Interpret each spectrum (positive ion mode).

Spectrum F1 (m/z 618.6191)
strong (>30%): 264.2694 [C18H34N+]
medium (5-30%): 91.9485 91.9544 252.2693 [C17H34N+] 282.2813 [C18H36NO+]
weak (<5%): 109.1012 117.8365 139.8779 264.2411 440.1944 584.2146
Result: Lipid: Cer 18:1;O2/23:0 (C41H81NO3, [M+H-H2O]+). RT 1028 s. Energy setting: 27.5.

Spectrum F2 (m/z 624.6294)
strong (>30%): 266.2852 [C18H36N+] 284.2954 [C18H38NO+] 340.3583 [C22H46NO+] 606.6198 [C40H80NO2+]
medium (5-30%): 60.0448 81.0704 91.9529 95.0859 [C7H11+] 302.3060 [C18H40NO2+] 588.6112 [C40H78NO+]
weak (<5%): 57.0705 67.0546 69.0704 70.0657 83.0859 97.1019 [C7H13+] 109.1018 [C8H13+] 111.1178 [C8H15+] 123.1177 [C9H15+] 254.2853 [C17H36N+] 268.3043
Result: Lipid Cer 40:0;O2 (C40H81NO3, [M+H]+), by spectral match. (ceramide). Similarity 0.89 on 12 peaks. RT 1030 s. Energy setting: 27.5.

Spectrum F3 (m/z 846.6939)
strong (>30%): 184.0739 [C5H15NO4P+]
weak (<5%): 86.0966 91.9482 91.9546
Result: [M+H]+ of PC 40:0, C48H96NO8P (rule-based lipid annotation). Only the total of carbons and double bonds is known. RT 1082 s. Energy setting: 27.5.

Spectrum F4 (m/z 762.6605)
strong (>30%): 91.9532 95.0861 [C7H11+] 184.0738 465.3935 [C29H53O4+] 489.3941 [C31H53O4+] 575.5052 [C37H67O4+]
medium (5-30%): 62.9171 65.9373 65.9409 71.0859 [C5H11+] 97.0657 [C6H9O+] 109.1018 [C8H13+] 337.2185 [C23H29O2+] 338.0005 542.4847
Result: Level 3: TG 44:3 | C47H84O6 | [M+NH4]+. RT 1107 s. Energy setting: 27.5.

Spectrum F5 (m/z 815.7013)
strong (>30%): 184.0740 [C5H15NO4P+]
weak (<5%): 86.0967
Result: [M+H]+ of SM 42:1;O2, C47H95N2O6P (rule-based lipid annotation). Sum composition; the individual chains are not resolved. RT 1029 s. Energy setting: 27.5.

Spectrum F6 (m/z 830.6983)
strong (>30%): 184.0739 [C5H15NO4P+]
weak (<5%): 86.0967
Result: Lipid: PC O-40:1 (C48H96NO7P, [M+H]+). RT 1072 s. Energy setting: 27.5.

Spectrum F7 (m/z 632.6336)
strong (>30%): 264.2693 [C18H34N+]
medium (5-30%): 91.9508 252.2694 [C17H34N+] 282.2795 [C18H36NO+]
weak (<5%): 264.2405 603.2992
Result: Level 3: Cer 18:1;O2/24:0 | C42H83NO3 | [M+H-H2O]+. Double-bond positions are not determined. RT 1062 s. Energy setting: 27.5.

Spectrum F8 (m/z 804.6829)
strong (>30%): 184.0739 [C5H15NO4P+]
medium (5-30%): 86.0968 [C5H12N+] 91.9496 517.1975
weak (<5%): 197.0353
Result: Lipid: PC O-38:0 (C46H94NO7P, [M+H]+). RT 1066 s. Energy setting: 27.5.

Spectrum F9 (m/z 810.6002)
strong (>30%): 184.0738 [C5H15NO4P+]
medium (5-30%): 86.0970 [C5H12N+] 91.9501 146.9826 405.4398 473.1701 559.4031
weak (<5%): 135.9732 153.9975 174.8246
Result: Ion C46H85NO8P+, likely [M+H]+ of C46H84NO8P; structure open. Likely class: Glycerophospholipids. RT 1056 s. Energy setting: 27.5.

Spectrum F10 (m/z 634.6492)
strong (>30%): 268.3007 [C18H38N+]
medium (5-30%): 57.0704 [C4H9+] 83.0858 [C6H11+] 97.1015 [C7H13+] 111.1170 [C8H15+] 286.3118 [C18H40NO+] 366.3747 [C24H48NO+] 616.6431 [C42H82NO+]
weak (<5%): 69.0702 [C5H9+] 71.0859 81.0702 91.9494 268.3305 349.3458 616.5537
Result: Ion C42H84NO2+, likely [M+H]+ of C42H83NO2; structure open. RT 1058 s. Energy setting: 27.5.
Chance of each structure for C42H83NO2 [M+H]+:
- N-[(2S,3R)-3-hydroxyoctadecan-2-yl]tetracos-15-enamide, CCCCCCCCC=CCCCCCCCCCCCCCC(=O)NC(C)C(O)CCCCCCCCCCCCCCC, p=0.30
- something else, p=0.70

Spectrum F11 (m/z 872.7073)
strong (>30%): 184.0740 [C5H15NO4P+]
medium (5-30%): 91.9523
weak (<5%): 86.0967 [C5H12N+] 103.0125 116.0566 146.8775 161.0851 301.0787 351.2261 368.7073 632.8826
Result: Level 3: PC 42:1 | C50H98NO8P | [M+H]+. RT 1099 s. Energy setting: 27.5.

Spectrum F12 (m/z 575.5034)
strong (>30%): 57.0704 [C4H9+] 67.0546 [C5H7+] 69.0702 [C5H9+] 71.0857 [C5H11+] 81.0701 [C6H9+] 83.0858 [C6H11+] 85.1014 [C6H13+] 91.9529 95.0858 [C7H11+] 97.1016 [C7H13+] 109.1013 [C8H13+] 121.1017 [C9H13+] 123.1172 [C9H15+] 575.5043 [precursor]
medium (5-30%): 55.0547 [C4H7+] 93.0703 [C7H9+] 107.0856 [C8H11+] 135.1174 [C10H15+] 137.1330 [C10H17+] 163.1483 [C12H19+] 239.2365 [C16H31O+] 307.7045
Result: Composition C37H67O4+; not identified further. Likely class: Glycerolipids. RT 1090 s. Energy setting: 27.5.

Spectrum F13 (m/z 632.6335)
strong (>30%): 264.2693 [C18H34N+]
medium (5-30%): 252.2691 [C17H34N+] 282.2798 [C18H36NO+]
Result: Lipid: Cer 18:1;O2/24:0 (C42H83NO3, [M+H-H2O]+). RT 1084 s. Energy setting: 27.5.

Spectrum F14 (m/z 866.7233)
strong (>30%): 67.0546 [C5H7+] 79.0545 [C6H7+] 81.0701 [C6H9+] 93.0702 [C7H9+] 95.0859 [C7H11+] 107.0858 [C8H11+] 109.1016 [C8H13+] 121.1016 [C9H13+] 123.1172 [C9H15+] 135.1175 [C10H15+] 569.4589 [C37H61O4+] 571.4747 [C37H63O4+]
medium (5-30%): 69.0702 [C5H9+] 83.0859 [C6H11+] 119.0859 [C9H11+] 133.1014 [C10H13+] 147.1170 [C11H15+] 149.1326 [C11H17+] 161.1330 [C12H17+] 261.2226 [C18H29O+] 595.4670 597.4877 [C39H65O4+]
Result: triacylglycerol; TG 52:7; C55H92O6; [M+NH4]+. RT 1119 s. Energy setting: 27.5.

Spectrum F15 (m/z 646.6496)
strong (>30%): 264.2695 [C18H34N+]
medium (5-30%): 91.9528 197.0814 252.2703 [C17H34N+] 282.2802 [C18H36NO+]
weak (<5%): 120.0001 146.0846 193.8215 278.2862 [C19H36N+] 292.3011 [C20H38N+] 405.7484 476.1330 585.5562 636.9349 646.6401
Result: Level 3: Cer 18:1;O2/25:0 | C43H85NO3 | [M+H-H2O]+. RT 1102 s. Energy setting: 27.5.

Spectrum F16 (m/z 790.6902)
strong (>30%): 81.0701 [C6H9+] 83.0859 [C6H11+] 91.9537 95.0859 [C7H11+] 109.1016 [C8H13+] 121.1018 [C9H13+] 123.1173 [C9H15+] 491.4110 [C31H55O4+] 493.4264 [C31H57O4+] 601.5195 [C39H69O4+]
medium (5-30%): 57.0704 [C4H9+] 67.0546 [C5H7+] 71.0859 [C5H11+] 85.1018 [C6H13+] 91.9475 135.1177 [C10H15+] 155.1443 [C10H19O+] 184.0734 265.2528 [C18H33O+] 519.4442 [C33H59O4+] 547.4749 [C35H63O4+] 573.4872 [C37H65O4+]
Result: [M+NH4]+ of TG 46:3, C49H88O6 (rule-based lipid annotation). RT 1137 s. Energy setting: 27.5.

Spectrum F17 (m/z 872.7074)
strong (>30%): 184.0739 [C5H15NO4P+]
medium (5-30%): 91.9507 181.8858 250.2418
weak (<5%): 144.9576
Result: [M+H]+ of PC 42:1, C50H98NO8P (rule-based lipid annotation). RT 1075 s. Energy setting: 27.5.

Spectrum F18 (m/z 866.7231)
strong (>30%): 67.0546 [C5H7+] 69.0701 [C5H9+] 79.0544 [C6H7+] 81.0701 [C6H9+] 83.0859 [C6H11+] 91.0547 [C7H7+] 93.0701 [C7H9+] 95.0858 [C7H11+] 105.0704 [C8H9+] 109.1017 [C8H13+] 119.0861 [C9H11+] 121.1019 [C9H13+] 123.1169 [C9H15+] 133.1018 [C10H13+] 135.1174 [C10H15+] 547.4729 [C35H63O4+]
medium (5-30%): 71.0858 [C5H11+] 97.1015 [C7H13+] 107.0860 [C8H11+] 147.1172 [C11H15+] 161.1332 [C12H17+] 337.2746 [C21H37O3+]
Result: Lipid: TG 52:7 (C55H92O6, [M+NH4]+). Sum composition; the individual chains are not resolved. RT 1142 s. Energy setting: 27.5.

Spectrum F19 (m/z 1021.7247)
strong (>30%): 693.4869 717.4878 1021.7302 [precursor]
medium (5-30%): 79.0545 [C6H7+] 81.0704 [C6H9+] 91.0545 [C7H7+] 91.9535 93.0700 [C7H9+] 95.0861 [C7H11+] 105.0703 [C8H9+] 117.0704 [C9H9+] 119.0861 [C9H11+] 121.1016 [C9H13+] 131.0857 [C10H11+] 145.1017 [C11H13+] 351.2300 [C22H32NaO2+] 671.5046 695.5056
weak (<5%): 107.0870 [C8H11+] 209.9164 385.2730 513.3574
Result: Ion formula probably C67H98NaO6+. RT 1117 s. Energy setting: 27.5.

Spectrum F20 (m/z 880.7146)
strong (>30%): 184.0739 [C5H15NO4P+]
medium (5-30%): 91.9518
weak (<5%): 86.0967 109.1016
Result: ether phosphatidylcholine; PC O-44:4; C52H98NO7P; [M+H]+. Only the total of carbons and double bonds is known. RT 1080 s. Energy setting: 27.5.

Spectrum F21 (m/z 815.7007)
strong (>30%): 184.0739 [C5H15NO4P+]
weak (<5%): 86.0967 91.9542
Result: Fragments are those of a sphingomyelin. Mass fits SM 42:1;O2, C47H95N2O6P, as [M+H]+. Sum composition; the individual chains are not resolved. RT 1053 s. Energy setting: 27.5.

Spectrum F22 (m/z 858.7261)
strong (>30%): 184.0739 [C5H15NO4P+]
medium (5-30%): 91.9492 91.9550
weak (<5%): 81.0703 95.0860 [C7H11+] 104.0118 121.1016 [C9H13+] 127.1627 191.7944 261.2227 [C18H29O+] 378.4113 580.5486 729.7495 766.0110
Result: ether phosphatidylcholine; PC O-42:1; C50H100NO7P; [M+H]+. RT 1149 s. Energy setting: 27.5.

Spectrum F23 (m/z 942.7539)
strong (>30%): 67.0546 [C5H7+] 79.0545 [C6H7+] 81.0702 [C6H9+] 83.0858 [C6H11+] 91.0545 [C7H7+] 93.0702 [C7H9+] 95.0858 [C7H11+] 105.0703 [C8H9+] 107.0860 [C8H11+] 109.1016 [C8H13+] 117.0705 [C9H9+] 119.0859 [C9H11+] 121.1016 [C9H13+] 131.0860 [C10H11+] 133.1016 [C10H13+] 135.1171 [C10H15+] 145.1020 [C11H13+] 147.1173 [C11H15+] 203.1800 [C15H23+] 311.2592 [C19H35O3+] 597.4919 [C39H65O4+] 621.4915 [C41H65O4+]
Result: Ion C61H100NO6+, likely [M+NH4]+ of C61H96O6; structure open. Likely class: Glycerolipids. RT 1145 s. Energy setting: 27.5.

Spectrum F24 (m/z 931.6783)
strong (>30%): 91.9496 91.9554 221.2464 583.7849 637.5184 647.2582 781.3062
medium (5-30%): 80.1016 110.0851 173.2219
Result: Unknown. RT 1030 s. Energy setting: 27.5.

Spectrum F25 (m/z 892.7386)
strong (>30%): 67.0545 [C5H7+] 69.0702 [C5H9+] 79.0545 [C6H7+] 81.0701 [C6H9+] 83.0858 [C6H11+] 91.0545 [C7H7+] 93.0702 [C7H9+] 95.0859 [C7H11+] 107.0859 [C8H11+] 109.1016 [C8H13+] 119.0861 [C9H11+] 121.1016 [C9H13+] 123.1173 [C9H15+] 135.1174 [C10H15+] 201.1641 [C15H21+] 311.2583 [C19H35O3+] 573.4893 [C37H65O4+]
medium (5-30%): 105.0706 [C8H9+] 131.0859 [C10H11+] 133.1016 [C10H13+] 337.2749 [C21H37O3+] 571.4744 [C37H63O4+]
Result: Lipid: TG 54:8 (C57H94O6, [M+NH4]+). RT 1142 s. Energy setting: 27.5.

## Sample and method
Sample origin: Mus musculus
MS platform: Thermo Q Exactive Orbitrap
Sample: medium: control diet; material: blood plasma; treatment: vehicle; sample source: Plasma; chromatography: Reversed phase; Thermo Acclaim C30 (150 x 2.1mm,3um); diet: ctrl
Project: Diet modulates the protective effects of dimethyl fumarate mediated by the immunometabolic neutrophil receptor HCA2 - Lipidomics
